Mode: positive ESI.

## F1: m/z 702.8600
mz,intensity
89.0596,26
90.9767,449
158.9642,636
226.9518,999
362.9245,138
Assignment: No annotation. It comes off at 431 s.

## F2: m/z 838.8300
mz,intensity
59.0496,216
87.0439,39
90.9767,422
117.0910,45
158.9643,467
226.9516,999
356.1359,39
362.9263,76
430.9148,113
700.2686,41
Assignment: Unassigned. It comes off at 454 s.

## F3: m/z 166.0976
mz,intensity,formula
59.0609,22,
83.0605,58,C4H7N2+ (loss of C4H5NO)
87.0442,531,
107.0605,56,C6H7N2+ (loss of C2H5NO)
124.0871,999,C6H10N3+ (loss of C2H2O)
125.0711,87,C6H9N2O+ (loss of C2H3N)
125.0823,135,
125.0905,60,
148.0867,97,C8H10N3+ (loss of H2O)
166.0977,333,C8H12N3O+ (precursor)
Assignment: Likely formula C8H11N3O ([M+H]+, ion C8H12N3O+). It comes off at 403 s.
Ranked candidates for C8H11N3O [M+H]+: N-(2,5-dimethylpyrimidin-4-yl)acetamide, CC(=O)Nc1nc(C)ncc1C (in silico) 0.07; N-(4,6-dimethylpyrimidin-2-yl)acetamide, CC(=O)Nc1nc(C)cc(C)n1 0.05; none of these 0.88

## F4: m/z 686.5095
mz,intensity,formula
57.0704,494,C4H9+
71.0859,503,C5H11+
73.0287,718,C3H5O2+
73.0649,81,C4H9O+
85.1012,274,C6H13+
87.0441,188,C4H7O2+
89.0598,999,C4H9O2+
103.0392,80,C4H7O3+
133.0861,841,C6H13O3+
177.1118,170,C8H17O4+
Assignment: Likely formula C34H68O12 ([M+NH4]+, ion C34H72NO12+). Likely class: Carboxylic acids and derivatives. It comes off at 298 s.
Ranked candidates for C34H68O12 [M+NH4]+: CCCCCCCCCCCCCOCCOCCOCCOCCOCCOCCOCCOCCOCCOCCC(=O)O 0.17; CCCCCCCCCCCCCOCCOCCOCCOCCOCCOCCOCCOCCOCCOCCOC=O (in silico) 0.12; none of these 0.71

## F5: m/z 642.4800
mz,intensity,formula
57.0705,337,C4H9+
71.0859,430,C5H11+
73.0287,829,C3H5O2+
73.0652,103,C4H9O+
85.1013,306,C6H13+
87.0442,97,C4H7O2+
89.0598,999,C4H9O2+
117.0909,81,C6H13O2+
133.0860,517,C6H13O3+
177.1121,150,C8H17O4+
Assignment: Likely formula C32H64O11 ([M+NH4]+, ion C32H68NO11+). It comes off at 299 s.
Ranked candidates for C32H64O11 [M+NH4]+: CCCCCCCCCCCCCOCCOCCOCCOCCOCCOCCOCCOCCOCCOC=O (in silico) 0.15; CCCCCCCCCCCCCOCCOCCOCCOCCOCCOCCOCCOCCOCCC(=O)O 0.05; none of these 0.80

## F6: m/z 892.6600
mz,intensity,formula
57.0704,294,C4H9+
71.0859,359,C5H11+
73.0652,108,C4H9O+
85.1013,250,C6H13+
87.0442,189,C4H7O2+
89.0598,999,C4H9O2+
99.1168,41,C7H15+
117.0910,111,C6H13O2+
133.0860,540,C6H13O3+
177.1123,135,C8H17O4+
Assignment: Likely formula C44H90O16 ([M+NH4]+, ion C44H94NO16+). Likely class: Organooxygen compounds. It comes off at 286 s.
Ranked candidates for C44H90O16 [M+NH4]+: CCCCCCCCCCCCCCOCCOCCOCCOCCOCCOCCOCCOCCOCCOCCOCCOCCOCCOCCOCCO 0.30; none of these 0.70

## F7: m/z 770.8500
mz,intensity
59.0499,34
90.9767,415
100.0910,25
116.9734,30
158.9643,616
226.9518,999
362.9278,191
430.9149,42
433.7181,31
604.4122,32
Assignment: Not annotated. It comes off at 428 s.

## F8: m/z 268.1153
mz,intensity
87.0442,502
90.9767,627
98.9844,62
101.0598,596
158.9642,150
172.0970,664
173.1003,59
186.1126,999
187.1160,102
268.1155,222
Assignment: No confident match or formula. It comes off at 439 s.

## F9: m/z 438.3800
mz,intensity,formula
57.0704,454,C4H9+
71.0859,473,C5H11+
85.1014,369,C6H13+
87.0443,132,C4H7O2+
89.0598,999,
90.9767,128,
133.0860,725,
177.1120,106,
239.1490,356,C10H23O6+ (loss of C13H29N)
421.3507,170,C23H49O6+ (loss of NH3)
Assignment: Likely formula C23H48O6 ([M+NH4]+, ion C23H52NO6+). Likely class: Organooxygen compounds. It comes off at 300 s.
Ranked candidates for C23H48O6 [M+NH4]+: 2-[2-[2-[2-(2-tridecoxyethoxy)ethoxy]ethoxy]ethoxy]ethanol, CCCCCCCCCCCCCOCCOCCOCCOCCOCCO 0.30; none of these 0.70

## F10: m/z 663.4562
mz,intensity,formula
57.0704,293,
59.0496,464,
327.0789,297,
383.1405,499,C22H24O4P+
439.2040,581,C26H32O4P+
495.2661,999,C30H40O4P+ (loss of C12H24)
496.2691,317,
551.3289,514,C34H48O4P+ (loss of C8H16)
552.3329,173,
607.3906,221,C38H56O4P+ (loss of C4H8)
Assignment: Tentative: Tris(2,4-di-tert-butylphenyl)phosphate (C42H63O4P, [M+H]+), CC(C)(C)c1ccc(OP(=O)(Oc2ccc(C(C)(C)C)cc2C(C)(C)C)Oc2ccc(C(C)(C)C)cc2C(C)(C)C)c(C(C)(C)C)c1, or a close isomer. Compound class: Organic acids and derivatives > Organic phosphoric acids and derivatives. It comes off at 413 s.

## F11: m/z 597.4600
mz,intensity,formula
57.0704,322,C4H9+
71.0859,309,C5H11+
73.0651,63,C4H9O+
85.1014,202,C6H13+
87.0442,85,C4H7O2+
89.0598,999,C4H9O2+
103.0390,56,C4H7O3+
117.0911,65,C6H13O2+
133.0861,514,C6H13O3+
177.1124,122,C8H17O4+
Assignment: Likely formula C31H64O10 ([M+H]+, ion C31H65O10+). Likely class: Organooxygen compounds. It comes off at 283 s.
Ranked candidates for C31H64O10 [M+H]+: CCCCCCCCCCCCCOCCOCCOCCOCCOCCOCCOCCOCCOCCO 0.29; CC(C)CCCCCCCCCCOCCOCCOCCOCCOCCOCCOCCOCCOCCO 0.06; CCCCCCCCCCC(C)COCCOCCOCCOCCOCCOCCOCCOCCOCCO 0.03; none of these 0.62

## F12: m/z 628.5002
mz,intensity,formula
57.0704,264,C4H9+
71.0858,318,C5H11+
73.0651,60,C4H9O+
85.1013,235,C6H13+
87.0441,65,C4H7O2+
89.0598,999,C4H9O2+
117.0911,53,C6H13O2+
133.0860,584,C6H13O3+
177.1123,174,C8H17O4+
447.3476,41,
Assignment: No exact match. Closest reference: Polidocanol, CCCCCCCCCCCCOCCOCCOCCOCCOCCOCCOCCOCCOCCO ([M+NH4]+ 600.4681), shifted by +28.0313 (+C2H4). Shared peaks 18, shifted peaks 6. Ion C32H70NO10+, neutral C32H66O10. Likely change: C2H4 more (chain two carbons longer, or two methyls). It comes off at 293 s.

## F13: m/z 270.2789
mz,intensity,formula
57.0704,86,C4H9+
71.0858,99,C5H11+ (loss of C12H25NO)
81.0700,27,C6H9+ (loss of C11H27NO)
95.0855,32,C7H11+ (loss of C10H25NO)
102.0912,30,C5H12NO+ (loss of C12H24)
109.1012,22,C8H13+ (loss of C9H23NO)
135.0030,72,
158.1540,122,C9H20NO+ (loss of C8H16)
187.1160,30,
270.2790,999,C17H36NO+ (precursor)
Assignment: Likely formula C17H35NO ([M+H]+, ion C17H36NO+). It comes off at 300 s.

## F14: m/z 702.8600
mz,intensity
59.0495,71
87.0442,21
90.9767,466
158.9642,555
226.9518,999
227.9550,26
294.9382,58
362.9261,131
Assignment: No annotation. It comes off at 442 s.

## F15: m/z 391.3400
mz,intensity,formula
57.0704,881,C4H9+
59.0609,116,
71.0859,922,C5H11+
85.1014,544,C6H13+
87.0443,326,C4H7O2+
89.0598,999,
133.0860,448,
149.0236,769,
175.0966,159,
195.1230,415,C8H19O5+ (loss of C14H28)
Assignment: Level 3: related to the [M+H]+ ion of 3,6,9,12-Tetraoxatetracosan-1-ol, CCCCCCCCCCCCOCCOCCOCCOCCO, with +C2H4 (+28.0313 Da). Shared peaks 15, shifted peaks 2. Likely C22H46O5, observed as [M+H]+. Most simply C2H4 more (chain two carbons longer, or two methyls), position undetermined. The link is tentative. It comes off at 287 s.

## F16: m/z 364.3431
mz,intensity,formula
57.0704,748,C4H9+
71.0859,896,C5H11+
85.1013,589,C6H13+
89.0598,835,
90.9767,261,
107.0705,69,C4H11O3+
133.0860,248,
151.0967,999,C6H15O4+
158.9643,119,
347.3161,179,C20H43O4+ (loss of NH3)
Assignment: Likely formula C20H42O4 ([M+NH4]+, ion C20H46NO4+). Likely class: Organooxygen compounds. It comes off at 286 s.
Ranked candidates for C20H42O4 [M+NH4]+: 2-[2-(2-tetradecoxyethoxy)ethoxy]ethanol, CCCCCCCCCCCCCCOCCOCCOCCO 0.44; none of these 0.56

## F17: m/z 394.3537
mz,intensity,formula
57.0704,426,C4H9+
71.0859,437,C5H11+
81.0701,214,C6H9+
85.1014,322,C6H13+
89.0597,999,
90.9766,233,
95.0856,292,C7H11+
133.0861,517,
195.1229,833,C8H19O5+ (loss of C13H29N)
377.3264,285,C21H45O5+ (loss of NH3)
Assignment: Likely formula C21H44O5 ([M+NH4]+, ion C21H48NO5+). Likely class: Organooxygen compounds. It comes off at 311 s.
Ranked candidates for C21H44O5 [M+NH4]+: 2-[2-[2-(2-tridecoxyethoxy)ethoxy]ethoxy]ethanol, CCCCCCCCCCCCCOCCOCCOCCOCCO 0.30; 2-[2-[2-[2-(11-methyldodecoxy)ethoxy]ethoxy]ethoxy]ethanol, CC(C)CCCCCCCCCCOCCOCCOCCOCCO 0.05; none of these 0.65

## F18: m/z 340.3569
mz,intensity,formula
57.0704,67,C4H9+
69.0704,66,C5H9+
83.0858,53,C6H11+
95.0855,81,C7H11+
123.0581,54,
211.1773,62,
284.2946,142,C18H38NO+ (loss of C4H8)
340.3581,999,C22H46NO+ (precursor)
Assignment: The ion is C22H46NO+. It comes off at 342 s.
Ranked candidates for C22H45NO [M+H]+: Docosanamide, CCCCCCCCCCCCCCCCCCCCCC(N)=O 0.43; 3,4,5,6-tetratert-butyl-1,5-oxazocane, CC(C)(C)C1COCCC(C(C)(C)C)N(C(C)(C)C)C1C(C)(C)C 0.04; none of these 0.53

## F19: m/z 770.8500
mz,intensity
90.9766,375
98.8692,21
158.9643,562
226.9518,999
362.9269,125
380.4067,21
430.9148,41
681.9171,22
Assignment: No annotation. It comes off at 451 s.

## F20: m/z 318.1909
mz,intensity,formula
55.0183,142,C3H3O+
80.9480,100,
82.9451,59,
113.0598,999,C6H9O2+
114.0631,77,
181.9496,23,
Assignment: Likely formula C15H24O6 ([M+NH4]+, ion C15H28NO6+). It comes off at 450 s.
Ranked candidates for C15H24O6 [M+NH4]+: 2-[2-(2-prop-2-enoyloxypropoxy)propoxy]propyl prop-2-enoate, C=CC(=O)OCC(C)OCC(C)OCC(C)OC(=O)C=C 0.40; C=CC(=O)OCC(C)OCC(C)OC(C)COC(=O)C=C 0.13; C=CC(=O)OC(C)COCC(C)OCC(C)OC(=O)C=C 0.08; C=CC(=O)OCC(C)OC(C)COCC(C)OC(=O)C=C 0.03; 3-[3-(3-prop-2-enoyloxypropoxy)propoxy]propyl prop-2-enoate, C=CC(=O)OCCCOCCCOCCCOC(=O)C=C 0.03; none of these 0.33

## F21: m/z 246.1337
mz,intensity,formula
86.0602,40,
87.0442,999,C4H7O2+ (loss of C7H13NO3)
88.0475,43,
100.0759,21,
101.0598,522,C5H9O2+ (loss of C6H11NO3)
130.0864,50,C6H12NO2+ (loss of C5H8O3)
172.0970,406,C8H14NO3+ (loss of C3H6O2)
173.1012,39,
186.1127,336,C9H16NO3+ (loss of C2H4O2)
187.1170,39,
Assignment: Likely formula C11H19NO5 ([M+H]+, ion C11H20NO5+). Likely class: Carboxylic acids and derivatives. It comes off at 357 s.
Ranked candidates for C11H19NO5 [M+H]+: CCC(=O)OCCN(CCOC(C)=O)C(C)=O (in silico) 0.14; CCC(=O)N(CCOC(C)=O)CCOC(C)=O (in silico) 0.05; none of these 0.81

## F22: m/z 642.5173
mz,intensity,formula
57.0704,363,C4H9+
71.0859,462,C5H11+
73.0287,305,C3H5O2+
85.1013,372,C6H13+
87.0442,120,C4H7O2+
89.0598,999,C4H9O2+
103.0391,87,C4H7O3+
133.0860,634,C6H13O3+
177.1123,168,C8H17O4+
447.3469,70,
Assignment: Likely formula C33H68O10 ([M+NH4]+, ion C33H72NO10+). Likely class: Organooxygen compounds. It comes off at 293 s.
Ranked candidates for C33H68O10 [M+NH4]+: CCCCCCCCCCCCCCCOCCOCCOCCOCCOCCOCCOCCOCCOCCO 0.30; none of these 0.70

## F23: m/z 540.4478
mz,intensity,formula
57.0704,366,C4H9+
71.0858,436,C5H11+
85.1013,311,C6H13+
87.0441,64,C4H7O2+
89.0598,999,
103.0390,97,C4H7O3+
133.0860,666,
177.1123,165,
327.2013,126,C14H31O8+
523.4212,62,C28H59O8+ (loss of NH3)
Assignment: Likely formula C28H58O8 ([M+NH4]+, ion C28H62NO8+). Likely class: Organooxygen compounds. It comes off at 285 s.
Ranked candidates for C28H58O8 [M+NH4]+: CCCCCCCCCCCCCCOCCOCCOCCOCCOCCOCCOCCO 0.48; none of these 0.52

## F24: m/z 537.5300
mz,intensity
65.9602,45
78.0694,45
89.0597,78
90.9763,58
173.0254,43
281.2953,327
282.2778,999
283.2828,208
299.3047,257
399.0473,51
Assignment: No annotation. It comes off at 454 s.

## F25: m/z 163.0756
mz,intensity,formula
105.0336,999,C7H5O+ (loss of C3H6O)
106.0370,71,
163.0756,268,C10H11O2+ (precursor)
Assignment: The ion is C10H11O2+. It comes off at 305 s.
Ranked candidates for C10H10O2 [M+H]+: Benzoylacetone, CC(=O)CC(=O)c1ccccc1 0.48; Allyl benzoate, C=CCOC(=O)c1ccccc1 0.10; none of these 0.42

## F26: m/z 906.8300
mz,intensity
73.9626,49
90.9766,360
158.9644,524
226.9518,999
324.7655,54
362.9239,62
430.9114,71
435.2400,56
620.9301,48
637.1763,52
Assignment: Unassigned. It comes off at 444 s.

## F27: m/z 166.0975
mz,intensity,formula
80.9480,34,
83.0605,57,C4H7N2+ (loss of C4H5NO)
87.0442,163,
107.0604,74,C6H7N2+ (loss of C2H5NO)
124.0870,999,C6H10N3+ (loss of C2H2O)
125.0711,90,C6H9N2O+ (loss of C2H3N)
125.0824,110,
125.0906,43,
148.0867,77,C8H10N3+ (loss of H2O)
166.0976,352,C8H12N3O+ (precursor)
Assignment: Likely formula C8H11N3O ([M+H]+, ion C8H12N3O+). It comes off at 327 s.
Ranked candidates for C8H11N3O [M+H]+: N-(2,5-dimethylpyrimidin-4-yl)acetamide, CC(=O)Nc1nc(C)ncc1C (in silico) 0.09; CC(=O)Nc1cnc(C)nc1C (in silico) 0.04; CC(=O)Nc1nc(C)cnc1C (in silico) 0.04; none of these 0.83

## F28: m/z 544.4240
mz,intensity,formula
57.0704,371,C4H9+
71.0860,348,C5H11+
85.1014,210,C6H13+
89.0598,999,
121.0649,446,C8H9O+
133.0861,625,
165.0913,383,C10H13O2+
177.1126,201,
209.1180,169,C12H17O3+
359.2070,323,C18H31O7+ (loss of C12H27N)
Assignment: Likely formula C30H54O7 ([M+NH4]+, ion C30H58NO7+). Likely class: Benzene and substituted derivatives. It comes off at 298 s.

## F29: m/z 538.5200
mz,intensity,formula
62.9473,31,
90.9767,63,
121.1012,35,
252.2692,61,C17H34N+
264.2686,999,C18H34N+
265.2712,187,
281.2953,61,
282.2781,411,C18H36NO+
283.2811,39,
299.3031,44,
Assignment: Level 3: Cer 18:1;O2/16:0 | C34H67NO3 | [M+H]+. It comes off at 404 s.

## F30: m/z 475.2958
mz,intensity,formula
57.0704,215,C4H9+
251.0468,986,C12H12O4P+
252.0500,104,
307.1088,764,C16H20O4P+ (loss of C12H24)
308.1123,112,
363.1723,999,C20H28O4P+ (loss of C8H16)
364.1758,209,
419.2348,147,C24H36O4P+ (loss of C4H8)
420.2385,38,
447.3473,25,
Assignment: Likely formula C28H43O4P ([M+H]+, ion C28H44O4P+). Likely class: Organic phosphoric acids and derivatives. It comes off at 311 s.
Ranked candidates for C28H43O4P [M+H]+: bis(2,4-ditert-butylphenyl) hydrogen phosphate, CC(C)(C)c1ccc(OP(=O)(O)Oc2ccc(C(C)(C)C)cc2C(C)(C)C)c(C(C)(C)C)c1 0.30; bis(2,6-ditert-butylphenyl) hydrogen phosphate, CC(C)(C)c1cccc(C(C)(C)C)c1OP(=O)(O)Oc1c(C(C)(C)C)cccc1C(C)(C)C 0.07; CC(C)(C)CC(C)(C)c1ccc(OP(=O)(O)Oc2ccc(C(C)(C)CC(C)(C)C)cc2)cc1 0.04; bis(3,5-ditert-butylphenyl) hydrogen phosphate, CC(C)(C)c1cc(OP(=O)(O)Oc2cc(C(C)(C)C)cc(C(C)(C)C)c2)cc(C(C)(C)C)c1 0.03; none of these 0.56

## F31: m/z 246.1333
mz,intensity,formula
86.0602,67,C4H8NO+ (loss of C7H12O4)
87.0441,999,C4H7O2+ (loss of C7H13NO3)
90.9766,34,
101.0598,505,C5H9O2+ (loss of C6H11NO3)
124.0871,608,
130.0863,81,C6H12NO2+ (loss of C5H8O3)
148.0871,33,
172.0970,501,C8H14NO3+ (loss of C3H6O2)
173.1005,34,
186.1123,442,C9H16NO3+ (loss of C2H4O2)
Assignment: Likely formula C11H19NO5 ([M+H]+, ion C11H20NO5+). Likely class: Carboxylic acids and derivatives. It comes off at 377 s.
Ranked candidates for C11H19NO5 [M+H]+: CCC(=O)OCCN(CCOC(C)=O)C(C)=O (in silico) 0.14; CCC(=O)N(CCOC(C)=O)CCOC(C)=O (in silico) 0.05; none of these 0.81

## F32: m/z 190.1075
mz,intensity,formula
86.0601,47,C4H8NO+ (loss of C4H8O3)
87.0442,999,C4H7O2+ (loss of C4H9NO2)
87.9771,122,
88.0472,47,
104.0084,147,
120.9870,49,
125.0710,47,
130.0864,775,C6H12NO2+ (loss of C2H4O2)
131.0895,48,
190.1085,111,C8H16NO4+ (precursor)
Assignment: The ion is C8H16NO4+. Likely class: Carboxylic acids and derivatives. It comes off at 390 s.

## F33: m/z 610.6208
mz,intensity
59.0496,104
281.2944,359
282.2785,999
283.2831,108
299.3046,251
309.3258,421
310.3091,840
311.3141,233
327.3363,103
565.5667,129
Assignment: Unassigned. It comes off at 372 s.

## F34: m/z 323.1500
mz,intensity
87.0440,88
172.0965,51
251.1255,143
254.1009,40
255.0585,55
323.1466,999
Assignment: Not annotated. It comes off at 389 s.

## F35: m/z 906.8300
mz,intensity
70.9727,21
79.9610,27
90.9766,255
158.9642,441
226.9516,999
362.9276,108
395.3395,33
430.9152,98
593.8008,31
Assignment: No confident match or formula. It comes off at 458 s.

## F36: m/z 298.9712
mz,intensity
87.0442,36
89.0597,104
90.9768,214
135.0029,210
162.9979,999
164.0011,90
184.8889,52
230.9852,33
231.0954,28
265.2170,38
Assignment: No annotation. It comes off at 411 s.

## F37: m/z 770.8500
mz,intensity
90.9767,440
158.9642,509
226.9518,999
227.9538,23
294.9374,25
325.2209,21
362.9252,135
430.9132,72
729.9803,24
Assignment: No annotation. It comes off at 440 s.

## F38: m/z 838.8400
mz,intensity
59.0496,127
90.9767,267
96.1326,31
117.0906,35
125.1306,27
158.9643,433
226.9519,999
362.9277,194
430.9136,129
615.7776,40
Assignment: Not annotated. It comes off at 443 s.

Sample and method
Species: Homo sapiens
Acquired on: Q Exactive
Sample: method: C18 reverse phase, positive ESI, Q Exactive; time: day 4; extract: ethanol-water (9:1); material: oral cavity swab
MassIVE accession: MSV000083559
